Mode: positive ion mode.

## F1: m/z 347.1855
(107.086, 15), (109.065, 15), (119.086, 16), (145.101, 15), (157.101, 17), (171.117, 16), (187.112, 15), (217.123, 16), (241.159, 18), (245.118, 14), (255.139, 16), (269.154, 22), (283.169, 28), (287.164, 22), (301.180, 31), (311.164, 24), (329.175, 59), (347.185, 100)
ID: Composition C20H27O5+; not identified further. (p = 1.00). Retention 497 s.
Fragment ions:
m/z 107.086 C8H11+
m/z 109.065 C7H9O+
m/z 119.086 C9H11+
m/z 145.101 C11H13+
m/z 157.101 C12H13+
m/z 171.117 C13H15+
m/z 187.112 C13H15O+
m/z 217.123 C14H17O2+
m/z 241.159 C17H21O+
m/z 245.118 C15H17O3+
m/z 255.139 C17H19O2+ (loss of C3H8O3)
m/z 269.154 C18H21O2+ (loss of C2H6O3)
m/z 283.169 C19H23O2+ (loss of CH2O2 + H2O)
m/z 287.164 C18H23O3+ (loss of C2H4O2)
m/z 301.180 C19H25O3+ (loss of CH2O2)
m/z 311.164 C20H23O3+ (loss of 2 H2O)
m/z 329.175 C20H25O4+ (loss of H2O)
m/z 347.185 C20H27O5+ (precursor)

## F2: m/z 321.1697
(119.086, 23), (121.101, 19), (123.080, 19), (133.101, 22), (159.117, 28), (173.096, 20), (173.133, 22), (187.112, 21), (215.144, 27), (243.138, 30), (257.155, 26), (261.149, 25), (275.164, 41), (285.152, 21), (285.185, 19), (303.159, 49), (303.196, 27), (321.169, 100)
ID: Ion C18H25O5+, likely [M+H]+ of C18H24O5; structure open. (p = 0.89). Retention 497 s.
Fragment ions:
m/z 119.086 C9H11+
m/z 121.101 C9H13+
m/z 123.080 C8H11O+
m/z 133.101 C10H13+
m/z 159.117 C12H15+
m/z 173.096 C12H13O+
m/z 173.133 C13H17+
m/z 187.112 C13H15O+
m/z 215.144 C15H19O+
m/z 243.138 C16H19O2+ (loss of C2H6O3)
m/z 257.155 C17H21O2+ (loss of CH2O2 + H2O)
m/z 261.149 C16H21O3+ (loss of C2H4O2)
m/z 275.164 C17H23O3+ (loss of CH2O2)
m/z 303.159 C18H23O4+ (loss of H2O)
m/z 321.169 C18H25O5+ (precursor)

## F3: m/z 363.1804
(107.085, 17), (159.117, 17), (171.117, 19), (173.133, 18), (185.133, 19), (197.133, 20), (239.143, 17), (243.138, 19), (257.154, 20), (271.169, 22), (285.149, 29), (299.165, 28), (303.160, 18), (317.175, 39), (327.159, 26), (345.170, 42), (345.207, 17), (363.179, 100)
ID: Ion C20H27O6+, likely [M+H]+ of C20H26O6; structure open. (p = 0.90). Retention 498 s.
Fragment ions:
m/z 107.085 C8H11+
m/z 159.117 C12H15+
m/z 171.117 C13H15+
m/z 173.133 C13H17+
m/z 185.133 C14H17+
m/z 197.133 C15H17+
m/z 239.143 C17H19O+
m/z 243.138 C16H19O2+
m/z 257.154 C17H21O2+
m/z 271.169 C18H23O2+ (loss of C2H4O4)
m/z 285.149 C18H21O3+ (loss of C2H6O3)
m/z 299.165 C19H23O3+ (loss of CH2O2 + H2O)
m/z 303.160 C18H23O4+ (loss of C2H4O2)
m/z 317.175 C19H25O4+ (loss of CH2O2)
m/z 327.159 C20H23O4+ (loss of 2 H2O)
m/z 345.170 C20H25O5+ (loss of H2O)
m/z 363.179 C20H27O6+ (precursor)

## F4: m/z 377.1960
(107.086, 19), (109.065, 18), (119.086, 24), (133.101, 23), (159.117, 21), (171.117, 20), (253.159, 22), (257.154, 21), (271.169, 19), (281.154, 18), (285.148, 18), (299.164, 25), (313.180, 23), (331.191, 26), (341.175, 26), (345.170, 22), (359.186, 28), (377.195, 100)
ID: Composition C21H29O6+; not identified further. Likely class: Prenol lipids. (p = 1.00). Retention 498 s.
Fragment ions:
m/z 107.086 C8H11+
m/z 109.065 C7H9O+
m/z 119.086 C9H11+
m/z 133.101 C10H13+
m/z 159.117 C12H15+
m/z 171.117 C13H15+
m/z 253.159 C18H21O+
m/z 257.154 C17H21O2+
m/z 271.169 C18H23O2+
m/z 281.154 C19H21O2+ (loss of C2H8O4)
m/z 285.148 C18H21O3+ (loss of C3H8O3)
m/z 299.164 C19H23O3+ (loss of C2H6O3)
m/z 313.180 C20H25O3+ (loss of CH2O2 + H2O)
m/z 331.191 C20H27O4+ (loss of CH2O2)
m/z 341.175 C21H25O4+ (loss of 2 H2O)
m/z 345.170 C20H25O5+ (loss of CH4O)
m/z 359.186 C21H27O5+ (loss of H2O)
m/z 377.195 C21H29O6+ (precursor)

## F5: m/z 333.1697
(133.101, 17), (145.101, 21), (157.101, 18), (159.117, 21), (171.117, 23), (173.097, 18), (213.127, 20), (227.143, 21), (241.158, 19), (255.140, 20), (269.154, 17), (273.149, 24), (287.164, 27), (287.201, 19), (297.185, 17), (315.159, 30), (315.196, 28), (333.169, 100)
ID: Composition C19H25O5+; not identified further. (p = 1.00). Retention 500 s.
Fragment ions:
m/z 133.101 C10H13+
m/z 145.101 C11H13+
m/z 157.101 C12H13+
m/z 159.117 C12H15+
m/z 171.117 C13H15+
m/z 173.097 C12H13O+
m/z 213.127 C15H17O+
m/z 227.143 C16H19O+
m/z 241.158 C17H21O+ (loss of C2H4O4)
m/z 269.154 C18H21O2+ (loss of CH2O2 + H2O)
m/z 273.149 C17H21O3+ (loss of C2H4O2)
m/z 287.164 C18H23O3+ (loss of CH2O2)
m/z 315.159 C19H23O4+ (loss of H2O)
m/z 333.169 C19H25O5+ (precursor)

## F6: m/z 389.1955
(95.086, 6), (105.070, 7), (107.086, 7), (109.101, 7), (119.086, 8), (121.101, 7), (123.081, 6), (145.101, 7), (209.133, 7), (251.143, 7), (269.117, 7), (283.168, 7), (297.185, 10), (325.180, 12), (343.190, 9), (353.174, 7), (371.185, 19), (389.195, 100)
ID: Composition C22H29O6+; not identified further. (p = 1.00). Retention 501 s.
Fragment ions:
m/z 95.086 C7H11+
m/z 105.070 C8H9+
m/z 107.086 C8H11+
m/z 109.101 C8H13+
m/z 119.086 C9H11+
m/z 121.101 C9H13+
m/z 123.081 C8H11O+
m/z 145.101 C11H13+
m/z 209.133 C16H17+
m/z 251.143 C18H19O+
m/z 269.117 C17H17O3+
m/z 297.185 C20H25O2+ (loss of C2H4O4)
m/z 325.180 C21H25O3+ (loss of CH2O2 + H2O)
m/z 343.190 C21H27O4+ (loss of CH2O2)
m/z 353.174 C22H25O4+ (loss of 2 H2O)
m/z 371.185 C22H27O5+ (loss of H2O)
m/z 389.195 C22H29O6+ (precursor)

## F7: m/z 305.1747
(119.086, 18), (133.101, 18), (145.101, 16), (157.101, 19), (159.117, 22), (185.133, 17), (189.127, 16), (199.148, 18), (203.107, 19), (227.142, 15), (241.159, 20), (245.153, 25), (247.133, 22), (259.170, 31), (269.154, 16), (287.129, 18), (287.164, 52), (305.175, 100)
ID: Composition C18H25O4+; not identified further. (p = 1.00). Retention 502 s.
Fragment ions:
m/z 119.086 C9H11+
m/z 133.101 C10H13+
m/z 145.101 C11H13+
m/z 157.101 C12H13+
m/z 159.117 C12H15+
m/z 185.133 C14H17+
m/z 189.127 C13H17O+
m/z 199.148 C15H19+
m/z 203.107 C13H15O2+
m/z 227.142 C16H19O+ (loss of C2H6O3)
m/z 241.159 C17H21O+ (loss of CH2O2 + H2O)
m/z 245.153 C16H21O2+ (loss of C2H4O2)
m/z 247.133 C15H19O3+ (loss of C3H6O)
m/z 259.170 C17H23O2+ (loss of CH2O2)
m/z 269.154 C18H21O2+ (loss of 2 H2O)
m/z 287.164 C18H23O3+ (loss of H2O)
m/z 305.175 C18H25O4+ (precursor)

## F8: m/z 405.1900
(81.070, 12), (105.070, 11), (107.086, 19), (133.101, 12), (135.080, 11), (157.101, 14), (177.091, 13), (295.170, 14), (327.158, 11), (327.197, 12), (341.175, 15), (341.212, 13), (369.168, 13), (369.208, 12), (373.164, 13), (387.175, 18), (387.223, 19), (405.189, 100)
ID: Composition C22H29O7+; not identified further. (p = 0.97). Retention 502 s.
Fragment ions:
m/z 81.070 C6H9+
m/z 105.070 C8H9+
m/z 107.086 C8H11+
m/z 133.101 C10H13+
m/z 135.080 C9H11O+
m/z 157.101 C12H13+
m/z 177.091 C11H13O2+
m/z 295.170 C20H23O2+
m/z 327.158 C20H23O4+ (loss of C2H6O3)
m/z 341.175 C21H25O4+ (loss of CH2O2 + H2O)
m/z 373.164 C21H25O6+ (loss of CH4O)
m/z 405.189 C22H29O7+ (precursor)

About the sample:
Source given for the study: environmental samples
Mass spectrometer: Q Exactive
Sample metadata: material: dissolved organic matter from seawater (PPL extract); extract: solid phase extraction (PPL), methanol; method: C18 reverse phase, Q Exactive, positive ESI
Study: Lab ETNP 2017 and 2018
Tags: DOM, marine metabolomes
